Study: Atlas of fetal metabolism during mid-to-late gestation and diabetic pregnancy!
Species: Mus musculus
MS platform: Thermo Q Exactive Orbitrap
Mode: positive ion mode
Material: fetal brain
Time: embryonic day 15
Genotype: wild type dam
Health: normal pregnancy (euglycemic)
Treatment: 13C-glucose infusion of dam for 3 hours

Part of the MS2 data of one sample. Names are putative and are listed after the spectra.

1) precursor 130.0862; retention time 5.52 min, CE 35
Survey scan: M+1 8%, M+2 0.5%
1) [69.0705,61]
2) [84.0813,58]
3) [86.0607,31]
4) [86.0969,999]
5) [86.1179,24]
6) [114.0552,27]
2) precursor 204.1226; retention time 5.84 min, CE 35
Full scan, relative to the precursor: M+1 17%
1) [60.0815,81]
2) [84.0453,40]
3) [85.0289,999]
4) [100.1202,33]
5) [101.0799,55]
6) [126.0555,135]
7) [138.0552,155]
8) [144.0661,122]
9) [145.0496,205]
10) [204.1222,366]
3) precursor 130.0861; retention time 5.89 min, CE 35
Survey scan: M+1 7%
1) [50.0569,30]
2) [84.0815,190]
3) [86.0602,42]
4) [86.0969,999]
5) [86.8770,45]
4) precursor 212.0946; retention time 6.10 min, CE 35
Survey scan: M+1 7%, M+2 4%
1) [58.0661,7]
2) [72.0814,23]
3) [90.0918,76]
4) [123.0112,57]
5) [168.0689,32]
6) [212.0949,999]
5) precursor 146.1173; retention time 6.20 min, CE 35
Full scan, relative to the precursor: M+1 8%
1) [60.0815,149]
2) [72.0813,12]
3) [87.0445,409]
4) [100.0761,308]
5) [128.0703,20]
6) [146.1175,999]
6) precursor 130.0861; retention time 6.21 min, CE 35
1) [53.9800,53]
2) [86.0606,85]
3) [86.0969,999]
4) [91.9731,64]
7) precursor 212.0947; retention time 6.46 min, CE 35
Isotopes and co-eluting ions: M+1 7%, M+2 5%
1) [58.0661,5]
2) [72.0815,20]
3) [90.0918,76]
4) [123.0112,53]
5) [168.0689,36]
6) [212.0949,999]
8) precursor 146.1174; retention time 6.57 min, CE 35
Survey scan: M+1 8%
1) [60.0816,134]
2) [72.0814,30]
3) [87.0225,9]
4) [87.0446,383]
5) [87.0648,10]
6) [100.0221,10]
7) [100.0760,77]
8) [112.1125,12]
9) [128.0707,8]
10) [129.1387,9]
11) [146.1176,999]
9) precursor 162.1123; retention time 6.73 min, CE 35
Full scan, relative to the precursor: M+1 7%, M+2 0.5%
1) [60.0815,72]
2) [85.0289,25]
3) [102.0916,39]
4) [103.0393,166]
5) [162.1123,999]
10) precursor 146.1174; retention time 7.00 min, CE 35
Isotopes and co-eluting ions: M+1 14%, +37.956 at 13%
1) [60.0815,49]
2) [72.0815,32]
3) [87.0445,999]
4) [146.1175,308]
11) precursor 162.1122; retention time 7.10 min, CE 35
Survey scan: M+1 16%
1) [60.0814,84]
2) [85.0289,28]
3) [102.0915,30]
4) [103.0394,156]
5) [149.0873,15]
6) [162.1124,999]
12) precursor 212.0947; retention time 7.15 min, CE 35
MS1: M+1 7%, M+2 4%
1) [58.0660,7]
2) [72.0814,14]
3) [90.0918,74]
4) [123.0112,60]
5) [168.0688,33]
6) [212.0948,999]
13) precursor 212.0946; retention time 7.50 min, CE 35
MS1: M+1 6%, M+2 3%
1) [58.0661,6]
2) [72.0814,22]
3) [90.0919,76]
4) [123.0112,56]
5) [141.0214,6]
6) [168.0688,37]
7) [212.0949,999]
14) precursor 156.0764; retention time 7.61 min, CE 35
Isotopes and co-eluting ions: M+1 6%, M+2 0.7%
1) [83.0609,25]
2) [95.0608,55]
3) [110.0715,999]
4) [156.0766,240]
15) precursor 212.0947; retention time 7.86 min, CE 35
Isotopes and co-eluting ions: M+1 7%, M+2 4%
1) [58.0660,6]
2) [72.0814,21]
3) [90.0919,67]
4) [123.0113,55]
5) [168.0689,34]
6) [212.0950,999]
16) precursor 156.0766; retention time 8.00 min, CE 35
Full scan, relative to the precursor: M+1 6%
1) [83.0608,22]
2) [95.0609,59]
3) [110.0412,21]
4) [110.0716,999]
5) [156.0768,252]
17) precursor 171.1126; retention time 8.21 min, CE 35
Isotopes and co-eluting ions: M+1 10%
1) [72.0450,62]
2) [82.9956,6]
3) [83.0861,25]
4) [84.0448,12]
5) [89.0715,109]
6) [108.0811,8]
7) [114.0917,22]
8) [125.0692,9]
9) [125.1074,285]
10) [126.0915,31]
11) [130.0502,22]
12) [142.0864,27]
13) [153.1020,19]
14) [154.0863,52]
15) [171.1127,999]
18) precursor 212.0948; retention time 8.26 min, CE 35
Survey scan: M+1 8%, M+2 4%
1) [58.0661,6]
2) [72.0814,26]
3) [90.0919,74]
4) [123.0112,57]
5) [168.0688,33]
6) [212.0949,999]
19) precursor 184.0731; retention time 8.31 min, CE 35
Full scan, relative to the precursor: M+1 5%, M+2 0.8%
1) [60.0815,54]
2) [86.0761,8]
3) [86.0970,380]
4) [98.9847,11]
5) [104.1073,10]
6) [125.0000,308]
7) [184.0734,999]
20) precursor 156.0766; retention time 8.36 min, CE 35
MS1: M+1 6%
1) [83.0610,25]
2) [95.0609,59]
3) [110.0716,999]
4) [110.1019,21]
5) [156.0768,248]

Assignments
1 (130.0862): Ion formula C6H12NO2+; adduct and structure open.
Peak formulas, by exact mass: m/z 86.0969 C5H12N+ loss of CO2; m/z 84.0813 C5H10N+ loss of CH2O2; m/z 69.0705 C5H9+ loss of CH3NO2
2 (204.1226): Ion formula C9H18NO4+; adduct and structure open. Class: Fatty Acyls.
Peak formulas, by exact mass: m/z 204.1222 C9H18NO4+ (precursor); m/z 145.0496 C6H9O4+ loss of C3H9N; m/z 144.0661 C6H10NO3+ loss of C3H8O; m/z 138.0552 C7H8NO2+ loss of C2H10O2; m/z 126.0555 C6H8NO2+ loss of C3H10O2; m/z 85.0289 C4H5O2+ loss of C5H13NO2; m/z 84.0453 C4H6NO+ loss of C5H12O3; m/z 60.0815 C3H10N+ loss of C6H8O4
3 (130.0861): Ion formula C6H12NO2+; adduct and structure open.
Peak formulas, by exact mass: m/z 86.0969 C5H12N+ loss of CO2; m/z 86.0602 C4H8NO+ loss of C2H4O; m/z 84.0815 C5H10N+ loss of CH2O2
4 (212.0946): Ion formula C7H18NO4S+; adduct and structure open. Class: Organic sulfonic acids and derivatives.
Peak formulas, by exact mass: m/z 212.0949 C7H18NO4S+ (precursor); m/z 168.0689 C5H14NO3S+ loss of C2H4O; m/z 123.0112 C3H7O3S+ loss of C4H11NO; m/z 90.0918 C4H12NO+ loss of C3H6O3S; m/z 72.0814 C4H10N+ loss of C3H8O4S; m/z 58.0661 C3H8N+ loss of C4H10O4S
5 (146.1173): Ion formula C7H16NO2+; adduct and structure open.
Peak formulas, by exact mass: m/z 146.1175 C7H16NO2+ (precursor); m/z 100.0761 C5H10NO+ loss of C2H6O; m/z 87.0445 C4H7O2+ loss of C3H9N; m/z 60.0815 C3H10N+ loss of C4H6O2
6 (130.0861): Ion formula C6H12NO2+; adduct and structure open.
Peak formulas, by exact mass: m/z 86.0969 C5H12N+ loss of CO2; m/z 86.0606 C4H8NO+ loss of C2H4O
7 (212.0947): Ion formula C7H18NO4S+; adduct and structure open. Class: Organic sulfonic acids and derivatives.
Peak formulas, by exact mass: m/z 212.0949 C7H18NO4S+ (precursor); m/z 168.0689 C5H14NO3S+ loss of C2H4O; m/z 123.0112 C3H7O3S+ loss of C4H11NO; m/z 90.0918 C4H12NO+ loss of C3H6O3S; m/z 72.0815 C4H10N+ loss of C3H8O4S; m/z 58.0661 C3H8N+ loss of C4H10O4S
8 (146.1174): Ion formula C7H16NO2+; adduct and structure open.
Peak formulas, by exact mass: m/z 146.1176 C7H16NO2+ (precursor); m/z 100.0760 C5H10NO+ loss of C2H6O; m/z 87.0446 C4H7O2+ loss of C3H9N; m/z 72.0814 C4H10N+ loss of C3H6O2; m/z 60.0816 C3H10N+ loss of C4H6O2
9 (162.1123): Ion formula C7H16NO3+; adduct and structure open.
Peak formulas, by exact mass: m/z 162.1123 C7H16NO3+ (precursor); m/z 103.0393 C4H7O3+ loss of C3H9N; m/z 102.0916 C5H12NO+ loss of C2H4O2; m/z 85.0289 C4H5O2+ loss of C3H11NO; m/z 60.0815 C3H10N+ loss of C4H6O3
10 (146.1174): Ion formula C7H16NO2+; adduct and structure open. Class: Carboxylic acids and derivatives. Confidence 1.00.
Peak formulas, by exact mass: m/z 146.1175 C7H16NO2+ (precursor); m/z 87.0445 C4H7O2+ loss of C3H9N; m/z 60.0815 C3H10N+ loss of C4H6O2
11 (162.1122): Ion formula C7H16NO3+; adduct and structure open.
Peak formulas, by exact mass: m/z 162.1124 C7H16NO3+ (precursor); m/z 103.0394 C4H7O3+ loss of C3H9N; m/z 102.0915 C5H12NO+ loss of C2H4O2; m/z 85.0289 C4H5O2+ loss of C3H11NO; m/z 60.0814 C3H10N+ loss of C4H6O3
12 (212.0947): Ion formula C7H18NO4S+; adduct and structure open. Class: Organic sulfonic acids and derivatives.
Peak formulas, by exact mass: m/z 212.0948 C7H18NO4S+ (precursor); m/z 168.0688 C5H14NO3S+ loss of C2H4O; m/z 123.0112 C3H7O3S+ loss of C4H11NO; m/z 90.0918 C4H12NO+ loss of C3H6O3S; m/z 72.0814 C4H10N+ loss of C3H8O4S; m/z 58.0660 C3H8N+ loss of C4H10O4S
13 (212.0946): Ion formula C7H18NO4S+; adduct and structure open. Class: Organic sulfonic acids and derivatives.
Peak formulas, by exact mass: m/z 212.0949 C7H18NO4S+ (precursor); m/z 168.0688 C5H14NO3S+ loss of C2H4O; m/z 141.0214 C3H9O4S+ loss of C4H9N; m/z 123.0112 C3H7O3S+ loss of C4H11NO; m/z 90.0919 C4H12NO+ loss of C3H6O3S; m/z 72.0814 C4H10N+ loss of C3H8O4S; m/z 58.0661 C3H8N+ loss of C4H10O4S
14 (156.0764): histidine, NC(Cc1c[nH]cn1)C(=O)O; C6H9N3O2, [M+H]+. No standard was run. Class: Carboxylic acids and derivatives. Confidence 0.90.
Peak formulas, by exact mass: m/z 156.0766 C6H10N3O2+ (precursor); m/z 110.0715 C5H8N3+ histidine immonium; m/z 95.0608 C5H7N2+ loss of CH3NO2
Chance of each structure for C6H9N3O2 [M+H]+: histidine, NC(Cc1c[nH]cn1)C(=O)O: 90%; none of these: 10%
15 (212.0947): Ion formula C7H18NO4S+; adduct and structure open. Class: Organic sulfonic acids and derivatives.
Peak formulas, by exact mass: m/z 212.0950 C7H18NO4S+ (precursor); m/z 168.0689 C5H14NO3S+ loss of C2H4O; m/z 123.0113 C3H7O3S+ loss of C4H11NO; m/z 90.0919 C4H12NO+ loss of C3H6O3S; m/z 72.0814 C4H10N+ loss of C3H8O4S; m/z 58.0660 C3H8N+ loss of C4H10O4S
16 (156.0766): histidine, NC(Cc1c[nH]cn1)C(=O)O; C6H9N3O2, [M+H]+. No standard was run. Class: Carboxylic acids and derivatives.
Peak formulas, by exact mass: m/z 156.0768 C6H10N3O2+ (precursor); m/z 110.0716 C5H8N3+ histidine immonium; m/z 95.0609 C5H7N2+ loss of CH3NO2
Chance of each structure for C6H9N3O2 [M+H]+: histidine, NC(Cc1c[nH]cn1)C(=O)O: 90%; none of these: 10%
17 (171.1126): Ion formula C8H15N2O2+; adduct and structure open. Confidence 0.99.
Peak formulas, by exact mass: m/z 171.1127 C8H15N2O2+ (precursor); m/z 154.0863 C8H12NO2+ loss of NH3; m/z 153.1020 C8H13N2O+ loss of H2O; m/z 142.0864 C7H12NO2+ loss of CH3N; m/z 126.0915 C7H12NO+ loss of CH3NO; m/z 125.1074 C7H13N2+ loss of CH2O2; m/z 114.0917 C6H12NO+ loss of C2H3NO; m/z 89.0715 C3H9N2O+ loss of C5H6O; m/z 84.0448 C4H6NO+ loss of C4H9NO; m/z 83.0861 C6H11+ loss of C2H4N2O2; m/z 72.0450 C3H6NO+ loss of C5H9NO
Chance of each structure for C8H14N2O2 [M+H]+: 1,5-diazecane-2,6-dione, O=C1CCCCNC(=O)CCN1: 10%; none of these: 90%
18 (212.0948): Ion formula C7H18NO4S+; adduct and structure open. Class: Organic sulfonic acids and derivatives.
Peak formulas, by exact mass: m/z 212.0949 C7H18NO4S+ (precursor); m/z 168.0688 C5H14NO3S+ loss of C2H4O; m/z 123.0112 C3H7O3S+ loss of C4H11NO; m/z 90.0919 C4H12NO+ loss of C3H6O3S; m/z 72.0814 C4H10N+ loss of C3H8O4S; m/z 58.0661 C3H8N+ loss of C4H10O4S
19 (184.0731): Ion formula C5H15NO4P+; adduct and structure open. Possibly formed in the source. Confidence 1.00.
Peak formulas, by exact mass: m/z 184.0734 C5H15NO4P+ (precursor); m/z 125.0000 C2H6O4P+ loss of C3H9N; m/z 86.0970 C5H12N+ loss of H3PO4; m/z 60.0815 C3H10N+ loss of C2H5O4P
20 (156.0766): histidine, NC(Cc1c[nH]cn1)C(=O)O; C6H9N3O2, [M+H]+. No standard was run. Class: Carboxylic acids and derivatives. Confidence 0.91.
Peak formulas, by exact mass: m/z 156.0768 C6H10N3O2+ (precursor); m/z 110.0716 C5H8N3+ histidine immonium; m/z 95.0609 C5H7N2+ loss of CH3NO2
Chance of each structure for C6H9N3O2 [M+H]+: histidine, NC(Cc1c[nH]cn1)C(=O)O: 91%; none of these: 9%
